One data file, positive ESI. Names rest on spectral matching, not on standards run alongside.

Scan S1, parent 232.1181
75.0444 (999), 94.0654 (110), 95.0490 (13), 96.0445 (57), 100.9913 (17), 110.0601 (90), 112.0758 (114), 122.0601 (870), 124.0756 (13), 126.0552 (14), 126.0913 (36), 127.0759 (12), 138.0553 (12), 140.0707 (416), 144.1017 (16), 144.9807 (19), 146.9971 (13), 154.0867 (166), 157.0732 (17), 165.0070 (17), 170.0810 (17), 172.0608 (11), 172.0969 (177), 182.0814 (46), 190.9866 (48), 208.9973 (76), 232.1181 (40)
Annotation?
The ion is C10H18NO5+. Estimated probability 0.97. Eluted at 35 s.
Fragment ions: m/z 232.1181 precursor; m/z 182.0814 C9H12NO3+ (CH6O2 lost); m/z 172.0969 C8H14NO3+ (C2H4O2 lost); m/z 154.0867 C8H12NO2+ (C2H6O3 lost); m/z 140.0707 C7H10NO2+ (C3H8O3 lost); m/z 122.0601 C7H8NO+; m/z 112.0758 C6H10NO+; m/z 110.0601 C6H8NO+; m/z 96.0445 C5H6NO+; m/z 94.0654 C6H8N+; m/z 75.0444 C3H7O2+

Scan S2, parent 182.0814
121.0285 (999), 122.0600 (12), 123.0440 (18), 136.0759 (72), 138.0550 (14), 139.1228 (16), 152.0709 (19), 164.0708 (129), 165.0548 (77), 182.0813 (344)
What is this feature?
The ion is C9H12NO3+. Estimated probability 1.00. Eluted at 31 s.
Fragment ions: m/z 182.0813 precursor; m/z 165.0548 C9H9O3+ (NH3 lost); m/z 164.0708 C9H10NO2+ (H2O lost); m/z 136.0759 C8H10NO+ (CH2O2 lost); m/z 121.0285 C7H5O2+ (C2H7NO lost)

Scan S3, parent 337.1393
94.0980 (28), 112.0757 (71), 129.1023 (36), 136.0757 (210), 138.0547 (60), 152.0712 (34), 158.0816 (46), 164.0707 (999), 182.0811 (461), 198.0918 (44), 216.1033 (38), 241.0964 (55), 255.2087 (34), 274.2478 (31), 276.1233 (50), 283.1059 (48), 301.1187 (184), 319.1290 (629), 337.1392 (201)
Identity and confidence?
The ion is C16H21N2O6+. Estimated probability 0.93. Eluted at 37 s.
Fragment ions: m/z 337.1392 precursor; m/z 319.1290 C16H19N2O5+ (H2O lost); m/z 301.1187 C16H17N2O4+ (2 H2O lost); m/z 276.1233 C15H18NO4+ (CH3NO2 lost); m/z 198.0918 C13H12NO+; m/z 182.0811 C9H12NO3+; m/z 164.0707 C9H10NO2+; m/z 158.0816 C7H12NO3+; m/z 138.0547 C7H8NO2+; m/z 136.0757 C8H10NO+; m/z 112.0757 C6H10NO+

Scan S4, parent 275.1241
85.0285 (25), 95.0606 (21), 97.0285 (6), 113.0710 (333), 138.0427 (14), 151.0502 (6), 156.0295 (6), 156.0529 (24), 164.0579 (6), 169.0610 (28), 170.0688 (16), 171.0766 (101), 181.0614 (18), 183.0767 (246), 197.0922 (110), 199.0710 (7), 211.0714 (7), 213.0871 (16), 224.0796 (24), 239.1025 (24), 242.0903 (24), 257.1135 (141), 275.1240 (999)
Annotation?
C11H19N2O6+; most likely C11H18N2O6 as [M+H]+. No structure assigned. Estimated probability 0.96. Eluted at 31 s.
Fragment ions: m/z 275.1240 precursor; m/z 257.1135 C11H17N2O5+ (H2O lost); m/z 239.1025 C11H15N2O4+ (2 H2O lost); m/z 213.0871 C9H13N2O4+ (C2H6O2 lost); m/z 197.0922 C9H13N2O3+ (C2H6O3 lost); m/z 183.0767 C8H11N2O3+ (C3H8O3 lost); m/z 181.0614 C8H9N2O3+ (C3H10O3 lost); m/z 171.0766 C7H11N2O3+; m/z 169.0610 C7H9N2O3+; m/z 113.0710 C5H9N2O+; m/z 95.0606 C5H7N2+; m/z 85.0285 C4H5O2+

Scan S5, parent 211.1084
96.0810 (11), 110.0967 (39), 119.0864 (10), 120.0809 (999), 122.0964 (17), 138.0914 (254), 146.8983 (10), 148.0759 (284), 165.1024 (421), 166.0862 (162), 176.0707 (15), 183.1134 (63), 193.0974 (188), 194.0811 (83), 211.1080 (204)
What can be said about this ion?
The ion is C10H15N2O3+. Estimated probability 0.98. Eluted at 74 s.
Fragment ions: m/z 211.1080 precursor; m/z 194.0811 C10H12NO3+ (NH3 lost); m/z 193.0974 C10H13N2O2+ (H2O lost); m/z 183.1134 C9H15N2O2+ (CO lost); m/z 166.0862 C9H12NO2+ (CH3NO lost); m/z 165.1024 C9H13N2O+ (CH2O2 lost); m/z 148.0759 C9H10NO+ (CH5NO2 lost); m/z 138.0914 C8H12NO+ (C2H3NO2 lost); m/z 120.0809 C8H10N+ (C2H5NO3 lost)

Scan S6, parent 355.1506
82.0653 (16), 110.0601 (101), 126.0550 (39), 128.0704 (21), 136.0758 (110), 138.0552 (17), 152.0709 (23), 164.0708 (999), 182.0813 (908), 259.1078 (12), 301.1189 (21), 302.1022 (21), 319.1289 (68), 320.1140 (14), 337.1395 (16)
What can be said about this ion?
The ion is C16H23N2O7+. Another ion of the same compound would help confirm this. Estimated probability 0.90. Eluted at 44 s.
Fragment ions: m/z 319.1289 C16H19N2O5+ (2 H2O lost); m/z 182.0813 C9H12NO3+; m/z 164.0708 C9H10NO2+; m/z 136.0758 C8H10NO+; m/z 110.0601 C6H8NO+

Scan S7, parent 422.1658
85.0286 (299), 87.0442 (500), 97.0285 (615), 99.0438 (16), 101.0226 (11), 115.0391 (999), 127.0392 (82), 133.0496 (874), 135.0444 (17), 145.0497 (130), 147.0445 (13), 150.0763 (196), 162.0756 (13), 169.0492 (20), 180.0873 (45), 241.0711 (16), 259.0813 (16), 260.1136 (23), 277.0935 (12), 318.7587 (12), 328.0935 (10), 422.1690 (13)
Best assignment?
C17H28NO11+; most likely C17H24O11 as [M+NH4]+. No structure assigned. Estimated probability 1.00. Eluted at 31 s.
Fragment ions: m/z 422.1690 precursor; m/z 180.0873 C6H14NO5+; m/z 150.0763 C5H12NO4+; m/z 145.0497 C6H9O4+; m/z 133.0496 C5H9O4+; m/z 127.0392 C6H7O3+; m/z 115.0391 C5H7O3+; m/z 97.0285 C5H5O2+; m/z 87.0442 C4H7O2+; m/z 85.0286 C4H5O2+
Ranked candidates for C17H24O11 [M+NH4]+: 0.48 OCC1(O)COC(OCC2OC(Oc3ccc(O)cc3)C(O)C(O)C2O)C1O; 0.09 OCC1OC(Oc2ccc(O)cc2)C(OC2OCC(O)(CO)C2O)C(O)C1O; 0.08 OCC1(O)COC(OCC2OC(Oc3ccccc3O)C(O)C(O)C2O)C1O; 0.35 none of these

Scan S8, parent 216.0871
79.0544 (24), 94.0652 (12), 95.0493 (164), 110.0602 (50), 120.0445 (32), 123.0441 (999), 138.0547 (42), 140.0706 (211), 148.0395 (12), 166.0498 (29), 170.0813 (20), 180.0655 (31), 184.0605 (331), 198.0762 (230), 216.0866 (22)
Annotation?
The ion is C9H14NO5+. Estimated probability 1.00. Eluted at 36 s.
Fragment ions: m/z 216.0866 precursor; m/z 198.0762 C9H12NO4+ (H2O lost); m/z 184.0605 C8H10NO4+ (CH4O lost); m/z 140.0706 C7H10NO2+ (C2H4O3 lost); m/z 138.0547 C7H8NO2+ (C2H6O3 lost); m/z 123.0441 C7H7O2+ (C2H7NO3 lost); m/z 110.0602 C6H8NO+; m/z 95.0493 C6H7O+

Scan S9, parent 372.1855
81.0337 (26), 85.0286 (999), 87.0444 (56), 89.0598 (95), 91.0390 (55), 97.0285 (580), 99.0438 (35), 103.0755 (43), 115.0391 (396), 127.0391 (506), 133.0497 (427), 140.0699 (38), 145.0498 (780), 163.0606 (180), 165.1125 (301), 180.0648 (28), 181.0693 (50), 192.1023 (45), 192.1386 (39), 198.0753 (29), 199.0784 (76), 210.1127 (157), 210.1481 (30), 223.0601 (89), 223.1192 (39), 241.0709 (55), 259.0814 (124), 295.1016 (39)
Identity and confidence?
C14H30NO10+; most likely C14H26O10 as [M+NH4]+. No structure assigned. Estimated probability 0.92. Eluted at 35 s.
Fragment ions: m/z 259.0814 C11H15O7+; m/z 241.0709 C11H13O6+; m/z 210.1127 C11H16NO3+; m/z 192.1023 C11H14NO2+; m/z 165.1125 C7H17O4+; m/z 163.0606 C6H11O5+; m/z 145.0498 C6H9O4+; m/z 133.0497 C5H9O4+; m/z 127.0391 C6H7O3+; m/z 115.0391 C5H7O3+; m/z 103.0755 C5H11O2+; m/z 97.0285 C5H5O2+; m/z 91.0390 C3H7O3+; m/z 89.0598 C4H9O2+; m/z 87.0444 C4H7O2+; m/z 85.0286 C4H5O2+
Ranked candidates for C14H26O10 [M+NH4]+: 0.17 CCCOC1OC(COC2OCC(O)C(O)C2O)C(O)C(O)C1O; 0.04 CC(C)OC1OC(COC2OCC(O)C(O)C2O)C(O)C(O)C1O; 0.03 CC(C)OC1OC(COC2OCC(O)(CO)C2O)C(O)C(O)C1O; 0.76 none of these

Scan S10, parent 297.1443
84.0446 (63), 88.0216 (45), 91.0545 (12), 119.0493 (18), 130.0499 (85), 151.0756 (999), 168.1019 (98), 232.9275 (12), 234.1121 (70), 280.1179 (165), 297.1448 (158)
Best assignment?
The ion is C14H21N2O5+. Estimated probability 1.00. Eluted at 65 s.
Fragment ions: m/z 297.1448 precursor; m/z 280.1179 C14H18NO5+ (NH3 lost); m/z 234.1121 C13H16NO3+ (CH5NO2 lost); m/z 168.1019 C9H14NO2+; m/z 151.0756 C9H11O2+; m/z 130.0499 C5H8NO3+; m/z 84.0446 C4H6NO+

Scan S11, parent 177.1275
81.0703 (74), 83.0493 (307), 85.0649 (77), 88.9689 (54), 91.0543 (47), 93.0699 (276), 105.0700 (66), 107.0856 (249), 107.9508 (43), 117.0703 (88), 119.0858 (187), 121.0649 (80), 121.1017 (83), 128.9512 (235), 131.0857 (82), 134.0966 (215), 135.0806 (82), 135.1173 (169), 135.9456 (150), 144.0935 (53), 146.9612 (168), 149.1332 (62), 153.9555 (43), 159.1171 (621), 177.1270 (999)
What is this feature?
The ion is C12H17O+. Estimated probability 1.00. Eluted at 84 s.
Fragment ions: m/z 177.1270 precursor; m/z 159.1171 C12H15+ (H2O lost); m/z 149.1332 C11H17+ (CO lost); m/z 135.1173 C10H15+ (C2H2O lost); m/z 135.0806 C9H11O+ (C3H6 lost); m/z 131.0857 C10H11+ (C2H6O lost); m/z 121.1017 C9H13+ (C3H4O lost); m/z 121.0649 C8H9O+ (C4H8 lost); m/z 119.0858 C9H11+ (C3H6O lost); m/z 117.0703 C9H9+ (C3H8O lost); m/z 107.0856 C8H11+ (C4H6O lost); m/z 105.0700 C8H9+ (C4H8O lost); m/z 93.0699 C7H9+ (C5H8O lost); m/z 91.0543 C7H7+ (C5H10O lost); m/z 85.0649 C5H9O+ (C7H8 lost); m/z 83.0493 C5H7O+ (C7H10 lost); m/z 81.0703 C6H9+ (C6H8O lost)

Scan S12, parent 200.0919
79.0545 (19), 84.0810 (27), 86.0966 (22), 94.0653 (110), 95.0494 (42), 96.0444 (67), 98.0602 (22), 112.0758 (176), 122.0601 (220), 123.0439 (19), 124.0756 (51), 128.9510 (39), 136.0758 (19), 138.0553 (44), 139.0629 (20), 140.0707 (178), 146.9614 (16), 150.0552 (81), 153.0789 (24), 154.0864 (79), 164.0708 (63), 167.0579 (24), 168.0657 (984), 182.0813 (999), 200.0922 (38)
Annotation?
The ion is C9H14NO4+. Estimated probability 1.00. Eluted at 40 s.
Fragment ions: m/z 200.0922 precursor; m/z 182.0813 C9H12NO3+ (H2O lost); m/z 168.0657 C8H10NO3+ (CH4O lost); m/z 164.0708 C9H10NO2+ (2 H2O lost); m/z 154.0864 C8H12NO2+ (CH2O2 lost); m/z 150.0552 C8H8NO2+ (CH6O2 lost); m/z 140.0707 C7H10NO2+ (C2H4O2 lost); m/z 138.0553 C7H8NO2+ (C2H6O2 lost); m/z 124.0756 C7H10NO+ (C2H4O3 lost); m/z 122.0601 C7H8NO+ (C2H6O3 lost); m/z 112.0758 C6H10NO+ (C3H4O3 lost); m/z 96.0444 C5H6NO+; m/z 95.0494 C6H7O+; m/z 94.0653 C6H8N+

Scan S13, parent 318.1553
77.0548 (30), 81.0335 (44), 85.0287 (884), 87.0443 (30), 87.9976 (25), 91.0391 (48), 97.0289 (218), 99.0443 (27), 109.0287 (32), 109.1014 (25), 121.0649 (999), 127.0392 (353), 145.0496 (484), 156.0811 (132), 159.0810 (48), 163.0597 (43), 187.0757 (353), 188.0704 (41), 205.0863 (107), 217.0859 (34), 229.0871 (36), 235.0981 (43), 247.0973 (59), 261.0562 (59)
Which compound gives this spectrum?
Level 2: Salidroside | C14H20O7 | [M+NH4]+ | OC1C(CO)OC(OCCc2ccc(O)cc2)C(O)C1O Alternative with the same formula: 2-[4-(2-hydroxyethyl)phenoxy]-6-(hydroxymethyl)oxane-3,4,5-triol (OCCc1ccc(OC2OC(CO)C(O)C(O)C2O)cc1). Eluted at 66 s.
Fragment ions: m/z 229.0871 C14H13O3+ (H11NO4 lost); m/z 205.0863 C12H13O3+; m/z 187.0757 C12H11O2+; m/z 159.0810 C11H11O+; m/z 145.0496 C6H9O4+; m/z 127.0392 C6H7O3+; m/z 121.0649 C8H9O+; m/z 109.0287 C6H5O2+; m/z 99.0443 C5H7O2+; m/z 97.0289 C5H5O2+; m/z 91.0391 C3H7O3+; m/z 85.0287 C4H5O2+

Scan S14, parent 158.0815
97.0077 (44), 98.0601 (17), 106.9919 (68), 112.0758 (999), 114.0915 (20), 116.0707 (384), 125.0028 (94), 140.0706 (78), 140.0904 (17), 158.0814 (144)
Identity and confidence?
C7H12NO3+; most likely C7H11NO3 as [M+H]+. No structure assigned. Estimated probability 0.94. Eluted at 36 s.
Fragment ions: m/z 158.0814 precursor; m/z 140.0706 C7H10NO2+ (H2O lost); m/z 116.0707 C5H10NO2+ (C2H2O lost); m/z 112.0758 C6H10NO+ (CH2O2 lost)
Ranked candidates for C7H11NO3 [M+H]+: 0.35 N-acetylproline, CC(=O)N1CCCC1C(=O)O; 0.65 none of these

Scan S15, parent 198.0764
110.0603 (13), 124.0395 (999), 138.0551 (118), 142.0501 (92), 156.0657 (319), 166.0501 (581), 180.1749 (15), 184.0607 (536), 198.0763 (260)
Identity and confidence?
The ion is C9H12NO4+. Estimated probability 1.00. Eluted at 66 s.
Fragment ions: m/z 198.0763 precursor; m/z 184.0607 C8H10NO4+ (CH2 lost); m/z 166.0501 C8H8NO3+ (CH4O lost); m/z 156.0657 C7H10NO3+ (C2H2O lost); m/z 142.0501 C6H8NO3+ (C3H4O lost); m/z 138.0551 C7H8NO2+ (C2H4O2 lost); m/z 124.0395 C6H6NO2+ (C3H6O2 lost)

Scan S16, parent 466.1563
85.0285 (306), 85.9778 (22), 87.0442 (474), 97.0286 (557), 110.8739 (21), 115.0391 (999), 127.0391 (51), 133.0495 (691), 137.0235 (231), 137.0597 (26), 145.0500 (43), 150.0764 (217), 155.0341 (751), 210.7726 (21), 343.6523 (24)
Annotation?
The ion is C18H28NO13+. Estimated probability 1.00. Eluted at 64 s.
Fragment ions: m/z 155.0341 C7H7O4+; m/z 150.0764 C5H12NO4+; m/z 145.0500 C6H9O4+; m/z 137.0235 C7H5O3+; m/z 133.0495 C5H9O4+; m/z 127.0391 C6H7O3+; m/z 115.0391 C5H7O3+; m/z 97.0286 C5H5O2+; m/z 87.0442 C4H7O2+; m/z 85.0285 C4H5O2+

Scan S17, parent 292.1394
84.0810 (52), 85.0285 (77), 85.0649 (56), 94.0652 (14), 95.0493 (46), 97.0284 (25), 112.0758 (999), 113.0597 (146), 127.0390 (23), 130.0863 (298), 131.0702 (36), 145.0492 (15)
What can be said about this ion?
The ion is C12H22NO7+. Estimated probability 1.00. Eluted at 31 s.
Fragment ions: m/z 130.0863 C6H12NO2+; m/z 113.0597 C6H9O2+; m/z 112.0758 C6H10NO+; m/z 95.0493 C6H7O+; m/z 85.0649 C5H9O+; m/z 85.0285 C4H5O2+; m/z 84.0810 C5H10N+

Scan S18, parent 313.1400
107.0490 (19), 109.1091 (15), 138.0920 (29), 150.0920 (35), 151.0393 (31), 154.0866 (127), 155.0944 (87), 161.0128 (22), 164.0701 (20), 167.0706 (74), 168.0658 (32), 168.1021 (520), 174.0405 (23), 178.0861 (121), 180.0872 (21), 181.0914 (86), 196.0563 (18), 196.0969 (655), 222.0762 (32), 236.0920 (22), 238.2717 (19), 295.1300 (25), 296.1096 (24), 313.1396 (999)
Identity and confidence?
Tentative composition C14H21N2O6+. Estimated probability 0.66. Eluted at 41 s.
Fragment ions: m/z 313.1396 precursor; m/z 222.0762 C11H12NO4+ (C3H9NO2 lost); m/z 196.0969 C10H14NO3+; m/z 178.0861 C10H12NO2+; m/z 168.1021 C9H14NO2+; m/z 168.0658 C8H10NO3+; m/z 167.0706 C9H11O3+; m/z 154.0866 C8H12NO2+; m/z 151.0393 C8H7O3+; m/z 150.0920 C9H12NO+; m/z 138.0920 C8H12NO+

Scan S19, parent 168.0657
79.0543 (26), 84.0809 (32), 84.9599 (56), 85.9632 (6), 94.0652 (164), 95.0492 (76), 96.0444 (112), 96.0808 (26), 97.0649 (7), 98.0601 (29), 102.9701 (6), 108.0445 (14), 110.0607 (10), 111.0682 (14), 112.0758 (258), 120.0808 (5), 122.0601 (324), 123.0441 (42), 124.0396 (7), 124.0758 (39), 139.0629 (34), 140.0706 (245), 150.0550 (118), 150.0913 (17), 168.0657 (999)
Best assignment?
The ion is C8H10NO3+. Estimated probability 0.98. Eluted at 42 s.
Fragment ions: m/z 168.0657 precursor; m/z 150.0550 C8H8NO2+ (H2O lost); m/z 140.0706 C7H10NO2+ (CO lost); m/z 139.0629 C7H9NO2+•; m/z 124.0758 C7H10NO+ (CO2 lost); m/z 123.0441 C7H7O2+ (CH3NO lost); m/z 122.0601 C7H8NO+ (CH2O2 lost); m/z 112.0758 C6H10NO+ (C2O2 lost); m/z 108.0445 C6H6NO+ (C2H4O2 lost); m/z 98.0601 C5H8NO+ (C3H2O2 lost); m/z 96.0808 C6H10N+ (C2O3 lost); m/z 96.0444 C5H6NO+ (C3H4O2 lost); m/z 95.0492 C6H7O+ (C2H3NO2 lost); m/z 94.0652 C6H8N+ (C2H2O3 lost); m/z 84.0809 C5H10N+ (C3O3 lost); m/z 79.0543 C6H7+ (C2H3NO3 lost)

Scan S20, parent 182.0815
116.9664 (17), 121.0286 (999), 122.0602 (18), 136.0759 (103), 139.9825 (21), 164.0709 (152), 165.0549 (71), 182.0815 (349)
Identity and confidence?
The ion is C9H12NO3+. Estimated probability 1.00. Eluted at 52 s.
Fragment ions: m/z 182.0815 precursor; m/z 165.0549 C9H9O3+ (NH3 lost); m/z 164.0709 C9H10NO2+ (H2O lost); m/z 136.0759 C8H10NO+ (CH2O2 lost); m/z 121.0286 C7H5O2+ (C2H7NO lost)

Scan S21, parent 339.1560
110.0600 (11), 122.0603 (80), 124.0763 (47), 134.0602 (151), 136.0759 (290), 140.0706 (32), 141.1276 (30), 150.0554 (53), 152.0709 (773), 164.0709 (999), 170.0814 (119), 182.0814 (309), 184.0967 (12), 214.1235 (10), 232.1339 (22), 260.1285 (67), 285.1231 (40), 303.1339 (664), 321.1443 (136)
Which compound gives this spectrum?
The ion is C16H23N2O6+. Estimated probability 0.93. Eluted at 80 s.
Fragment ions: m/z 321.1443 C16H21N2O5+ (H2O lost); m/z 303.1339 C16H19N2O4+ (2 H2O lost); m/z 285.1231 C16H17N2O3+ (3 H2O lost); m/z 260.1285 C15H18NO3+ (CH5NO3 lost); m/z 182.0814 C9H12NO3+; m/z 170.0814 C8H12NO3+; m/z 164.0709 C9H10NO2+; m/z 152.0709 C8H10NO2+; m/z 150.0554 C8H8NO2+; m/z 136.0759 C8H10NO+; m/z 134.0602 C8H8NO+; m/z 124.0763 C7H10NO+; m/z 122.0603 C7H8NO+

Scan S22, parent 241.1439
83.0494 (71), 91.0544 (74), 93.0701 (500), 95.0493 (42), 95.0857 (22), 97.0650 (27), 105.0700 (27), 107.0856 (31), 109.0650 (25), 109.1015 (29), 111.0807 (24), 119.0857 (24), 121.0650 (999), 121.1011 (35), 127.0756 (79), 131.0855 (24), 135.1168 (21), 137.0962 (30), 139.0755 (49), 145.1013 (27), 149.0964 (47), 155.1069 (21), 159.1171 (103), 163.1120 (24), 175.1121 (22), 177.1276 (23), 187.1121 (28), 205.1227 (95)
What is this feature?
C13H21O4+; most likely C13H20O4 as [M+H]+. No structure assigned. Estimated probability 0.83. Eluted at 83 s.
Fragment ions: m/z 205.1227 C13H17O2+ (2 H2O lost); m/z 159.1171 C12H15+ (CH6O4 lost); m/z 149.0964 C10H13O+ (C3H8O3 lost); m/z 139.0755 C8H11O2+; m/z 127.0756 C7H11O2+; m/z 121.0650 C8H9O+; m/z 95.0493 C6H7O+; m/z 93.0701 C7H9+; m/z 91.0544 C7H7+; m/z 83.0494 C5H7O+

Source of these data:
Species: Cucumis melo
Instrument: q-exactive
Time: 45 days plant
Material: leaf
Treatment: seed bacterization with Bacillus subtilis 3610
Data set: Bacterized plants 2 - control and 3610
